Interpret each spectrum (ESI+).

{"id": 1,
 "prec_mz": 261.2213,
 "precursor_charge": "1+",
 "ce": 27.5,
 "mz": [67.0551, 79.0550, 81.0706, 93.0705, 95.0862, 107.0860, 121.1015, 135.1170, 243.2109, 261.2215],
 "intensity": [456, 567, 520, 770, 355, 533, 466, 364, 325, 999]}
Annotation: Ion formula C18H29O+; adduct and structure open. Confidence 1.00.
Annotated peaks: 261.2215: C18H29O+ (precursor) | 243.2109: C18H27+ loss of H2O | 135.1170: C10H15+ | 121.1015: C9H13+ | 107.0860: C8H11+ | 95.0862: C7H11+ | 93.0705: C7H9+ | 81.0706: C6H9+ | 79.0550: C6H7+ | 67.0551: C5H7+

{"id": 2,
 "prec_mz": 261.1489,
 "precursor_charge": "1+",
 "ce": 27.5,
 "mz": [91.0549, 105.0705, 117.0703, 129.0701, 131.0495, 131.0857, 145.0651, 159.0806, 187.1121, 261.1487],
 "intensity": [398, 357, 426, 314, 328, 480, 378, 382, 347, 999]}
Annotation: Ion formula C16H21O3+; adduct and structure open. Confidence 0.99.
Annotated peaks: 261.1487: C16H21O3+ (precursor) | 187.1121: C13H15O+ loss of C3H6O2 | 159.0806: C11H11O+ | 145.0651: C10H9O+ | 131.0857: C10H11+ | 131.0495: C9H7O+ | 129.0701: C10H9+ | 117.0703: C9H9+ | 105.0705: C8H9+ | 91.0549: C7H7+

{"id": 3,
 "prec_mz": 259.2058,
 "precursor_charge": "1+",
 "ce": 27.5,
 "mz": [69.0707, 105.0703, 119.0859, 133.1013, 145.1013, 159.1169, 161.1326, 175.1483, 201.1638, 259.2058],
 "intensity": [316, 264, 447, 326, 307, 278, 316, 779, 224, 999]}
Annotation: Ion formula C18H27O+; adduct and structure open. Class: Prenol lipids. Confidence 1.00.
Annotated peaks: 259.2058: C18H27O+ (precursor) | 201.1638: C15H21+ loss of C3H6O | 175.1483: C13H19+ loss of C5H8O | 161.1326: C12H17+ loss of C6H10O | 159.1169: C12H15+ | 145.1013: C11H13+ | 133.1013: C10H13+ | 119.0859: C9H11+ | 105.0703: C8H9+ | 69.0707: C5H9+

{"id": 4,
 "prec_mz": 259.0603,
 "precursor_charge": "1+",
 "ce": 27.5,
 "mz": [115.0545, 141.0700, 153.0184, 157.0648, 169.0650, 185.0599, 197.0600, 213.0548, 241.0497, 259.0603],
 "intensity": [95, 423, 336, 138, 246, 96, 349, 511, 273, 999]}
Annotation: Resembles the [M+H]+ spectrum of Alternaphenol B (Cc1cc(O)c2c(=O)c3c(O)cccc3c(=O)oc2c1, m/z 271.0601); the precursor differs by -C. Formula C14H10O5, [M+H]+. The scaffold is a hypothesis. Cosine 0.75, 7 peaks.
Annotated peaks: 259.0603: C14H11O5+ (precursor) | 241.0497: C14H9O4+ loss of H2O | 213.0548: C13H9O3+ loss of CH2O2 | 197.0600: C13H9O2+ loss of CH2O3 | 185.0599: C12H9O2+ loss of C2H2O3 | 169.0650: C12H9O+ loss of C2H2O4 | 157.0648: C11H9O+ | 141.0700: C11H9+ | 115.0545: C9H7+

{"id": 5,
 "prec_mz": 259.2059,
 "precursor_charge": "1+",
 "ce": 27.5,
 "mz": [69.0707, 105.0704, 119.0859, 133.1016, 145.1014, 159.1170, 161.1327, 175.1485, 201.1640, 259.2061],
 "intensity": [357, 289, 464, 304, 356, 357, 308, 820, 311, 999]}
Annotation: Ion formula C18H27O+; adduct and structure open. Class: Prenol lipids. Confidence 1.00.
Annotated peaks: 259.2061: C18H27O+ (precursor) | 201.1640: C15H21+ loss of C3H6O | 175.1485: C13H19+ loss of C5H8O | 161.1327: C12H17+ loss of C6H10O | 159.1170: C12H15+ | 145.1014: C11H13+ | 133.1016: C10H13+ | 119.0859: C9H11+ | 105.0704: C8H9+ | 69.0707: C5H9+

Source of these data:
Species named by the depositors: Toxicodendron succedaneum
Instrument: Q Exactive
Data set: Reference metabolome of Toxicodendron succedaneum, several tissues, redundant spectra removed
